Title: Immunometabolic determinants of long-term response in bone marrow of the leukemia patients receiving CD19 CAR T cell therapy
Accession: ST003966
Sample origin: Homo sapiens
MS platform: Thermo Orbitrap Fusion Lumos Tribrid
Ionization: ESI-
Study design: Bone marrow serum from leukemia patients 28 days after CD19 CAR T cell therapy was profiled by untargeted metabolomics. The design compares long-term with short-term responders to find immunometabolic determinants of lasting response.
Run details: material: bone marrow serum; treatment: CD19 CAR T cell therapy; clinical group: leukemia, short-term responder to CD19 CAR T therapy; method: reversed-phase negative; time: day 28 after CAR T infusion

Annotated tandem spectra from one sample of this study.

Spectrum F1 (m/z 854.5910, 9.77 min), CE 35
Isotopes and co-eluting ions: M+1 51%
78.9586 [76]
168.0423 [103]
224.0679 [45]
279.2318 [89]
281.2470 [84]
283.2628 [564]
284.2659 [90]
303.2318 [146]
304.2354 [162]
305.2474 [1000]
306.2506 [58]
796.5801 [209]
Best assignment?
Ion C47H85NO10P-, likely [M+HCOO]- of C46H84NO8P; structure open.
Assigned peaks: 78.9586 O3P-; 168.0423 C4H11NO4P-; 224.0679 C7H15NO5P-; 279.2318 C18H31O2-; 281.2470 C18H33O2-; 283.2628 C18H35O2-; 303.2318 C20H31O2-; 305.2474 C20H33O2-; 796.5801 C45H83NO8P- (C2H2O2 lost)

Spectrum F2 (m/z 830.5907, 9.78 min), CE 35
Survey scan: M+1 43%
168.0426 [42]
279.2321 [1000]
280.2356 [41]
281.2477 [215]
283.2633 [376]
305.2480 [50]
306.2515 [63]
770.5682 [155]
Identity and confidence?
PC 36:2, C44H84NO8P, [M+HCOO]-; phosphatidylcholine by its class-specific fragments. Sum composition; the individual chains are not resolved.
Assigned peaks: 168.0426 C4H11NO4P-; 279.2321 C18H31O2-; 281.2477 C18H33O2-; 283.2633 C18H35O2-; 770.5682 C43H81NO8P- (C2H4O2 lost)

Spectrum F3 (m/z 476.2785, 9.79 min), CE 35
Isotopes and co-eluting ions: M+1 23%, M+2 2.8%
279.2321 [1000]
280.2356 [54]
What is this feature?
[M-H]- of LPE 18:2, C23H44NO7P (rule-based lipid annotation). The chain is known only by its carbons and double bonds.
Assigned peaks: 279.2321 C18H31O2- (C5H12NO5P lost)

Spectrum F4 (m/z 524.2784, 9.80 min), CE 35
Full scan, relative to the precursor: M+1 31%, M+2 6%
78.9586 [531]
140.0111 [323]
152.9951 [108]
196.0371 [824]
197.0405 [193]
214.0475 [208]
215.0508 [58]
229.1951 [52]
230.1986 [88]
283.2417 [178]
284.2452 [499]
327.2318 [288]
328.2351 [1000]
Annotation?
Level 3: LPE 22:6 | C27H44NO7P | [M-H]-. Double-bond position and branching are not determined.
Assigned peaks: 78.9586 O3P-; 140.0111 C2H7NO4P-; 152.9951 C3H6O5P-; 196.0371 C5H11NO5P-; 214.0475 C5H13NO6P-; 229.1951 C17H25-; 283.2417 C21H31-; 327.2318 C22H31O2- (C5H12NO5P lost)

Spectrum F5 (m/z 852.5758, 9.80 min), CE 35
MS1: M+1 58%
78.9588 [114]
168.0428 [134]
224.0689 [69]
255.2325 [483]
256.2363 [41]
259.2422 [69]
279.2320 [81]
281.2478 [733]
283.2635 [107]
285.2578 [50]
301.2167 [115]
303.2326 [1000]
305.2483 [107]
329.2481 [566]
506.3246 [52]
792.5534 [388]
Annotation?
Fragments are those of a phosphatidylcholine. Mass fits PC 38:5, C46H82NO8P, as [M+HCOO]-. Sum composition; the individual chains are not resolved.
Assigned peaks: 78.9588 O3P-; 168.0428 C4H11NO4P-; 224.0689 C7H15NO5P-; 255.2325 C16H31O2-; 259.2422 C19H31-; 279.2320 C18H31O2-; 281.2478 C18H33O2-; 283.2635 C18H35O2-; 285.2578 C21H33-

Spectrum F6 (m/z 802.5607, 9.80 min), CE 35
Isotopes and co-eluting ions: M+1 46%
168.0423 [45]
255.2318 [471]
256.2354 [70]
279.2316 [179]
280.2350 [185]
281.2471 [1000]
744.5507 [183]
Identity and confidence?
Ion C43H81NO10P-, likely [M+HCOO]- of C42H80NO8P; structure open.
Assigned peaks: 168.0423 C4H11NO4P-; 255.2318 C16H31O2-; 279.2316 C18H31O2-; 281.2471 C18H33O2-; 744.5507 C41H79NO8P- (C2H2O2 lost)

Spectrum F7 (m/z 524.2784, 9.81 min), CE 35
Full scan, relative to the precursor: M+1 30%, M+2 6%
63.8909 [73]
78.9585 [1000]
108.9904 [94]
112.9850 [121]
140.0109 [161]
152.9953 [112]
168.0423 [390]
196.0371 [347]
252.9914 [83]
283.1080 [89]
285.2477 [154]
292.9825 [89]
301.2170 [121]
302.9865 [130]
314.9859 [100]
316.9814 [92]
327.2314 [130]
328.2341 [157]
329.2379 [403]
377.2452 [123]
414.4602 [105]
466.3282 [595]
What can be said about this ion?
Fragments are those of a lysophosphatidylethanolamine. Mass fits LPE 22:6, C27H44NO7P, as [M-H]-.
Assigned peaks: 78.9585 O3P-; 140.0109 C2H7NO4P-; 152.9953 C3H6O5P-; 168.0423 C4H11NO4P-; 196.0371 C5H11NO5P-; 283.1080 C14H20O4P-; 327.2314 C22H31O2- (C5H12NO5P lost); 377.2452 C19H38O5P- (C8H5NO2 lost)

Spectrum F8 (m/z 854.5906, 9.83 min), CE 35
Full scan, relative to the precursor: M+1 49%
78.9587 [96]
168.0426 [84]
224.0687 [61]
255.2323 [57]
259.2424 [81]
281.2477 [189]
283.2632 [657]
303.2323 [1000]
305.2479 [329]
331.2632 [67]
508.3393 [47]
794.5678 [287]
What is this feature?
Level 3: PC 18:0_20:4 | C46H84NO8P | [M+HCOO]-. Double-bond positions are not determined.
Assigned peaks: 78.9587 O3P-; 168.0426 C4H11NO4P-; 224.0687 C7H15NO5P-; 255.2323 C16H31O2-; 259.2424 C19H31-; 281.2477 C18H33O2-; 283.2632 C18H35O2-; 305.2479 C20H33O2-; 331.2632 C22H35O2-; 508.3393 C25H51NO7P-; 794.5678 C45H81NO8P- (C2H4O2 lost)

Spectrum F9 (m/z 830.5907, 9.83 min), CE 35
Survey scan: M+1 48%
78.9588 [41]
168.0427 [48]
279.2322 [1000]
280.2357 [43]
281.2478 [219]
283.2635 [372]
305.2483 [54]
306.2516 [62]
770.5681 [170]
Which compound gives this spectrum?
PC 36:2, C44H84NO8P, [M+HCOO]-; phosphatidylcholine by its class-specific fragments. Sum composition; the individual chains are not resolved.
Assigned peaks: 78.9588 O3P-; 168.0427 C4H11NO4P-; 279.2322 C18H31O2-; 281.2478 C18H33O2-; 283.2635 C18H35O2-; 770.5681 C43H81NO8P- (C2H4O2 lost)

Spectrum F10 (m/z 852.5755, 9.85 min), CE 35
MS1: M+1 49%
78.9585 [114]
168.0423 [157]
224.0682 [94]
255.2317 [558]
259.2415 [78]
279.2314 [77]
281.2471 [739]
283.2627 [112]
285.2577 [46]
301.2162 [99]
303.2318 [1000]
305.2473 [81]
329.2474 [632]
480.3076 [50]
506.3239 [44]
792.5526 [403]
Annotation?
[M+HCOO]- of PC 38:5, C46H82NO8P (rule-based lipid annotation).
Assigned peaks: 78.9585 O3P-; 168.0423 C4H11NO4P-; 224.0682 C7H15NO5P-; 255.2317 C16H31O2-; 259.2415 C19H31-; 279.2314 C18H31O2-; 281.2471 C18H33O2-; 283.2627 C18H35O2-; 285.2577 C21H33-; 301.2162 C20H29O2-; 303.2318 C20H31O2-; 305.2473 C20H33O2-; 329.2474 C22H33O2-; 480.3076 C23H47NO7P-; 506.3239 C25H49NO7P-; 792.5526 C45H79NO8P- (C2H4O2 lost)

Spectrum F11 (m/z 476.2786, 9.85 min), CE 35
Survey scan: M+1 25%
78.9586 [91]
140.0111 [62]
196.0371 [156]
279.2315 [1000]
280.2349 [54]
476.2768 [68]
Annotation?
[M-H]- of LPE 18:2, C23H44NO7P (rule-based lipid annotation).
Assigned peaks: 78.9586 O3P-; 140.0111 C2H7NO4P-; 196.0371 C5H11NO5P-; 279.2315 C18H31O2- (C5H12NO5P lost); 476.2768 precursor

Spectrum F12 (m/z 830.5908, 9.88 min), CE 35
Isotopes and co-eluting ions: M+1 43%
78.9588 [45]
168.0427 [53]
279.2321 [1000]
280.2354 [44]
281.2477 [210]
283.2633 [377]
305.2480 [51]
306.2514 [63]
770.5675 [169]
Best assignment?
[M+HCOO]- of PC 36:2, C44H84NO8P (rule-based lipid annotation). Only the total of carbons and double bonds is known.
Assigned peaks: 78.9588 O3P-; 168.0427 C4H11NO4P-; 279.2321 C18H31O2-; 281.2477 C18H33O2-; 283.2633 C18H35O2-; 770.5675 C43H81NO8P- (C2H4O2 lost)
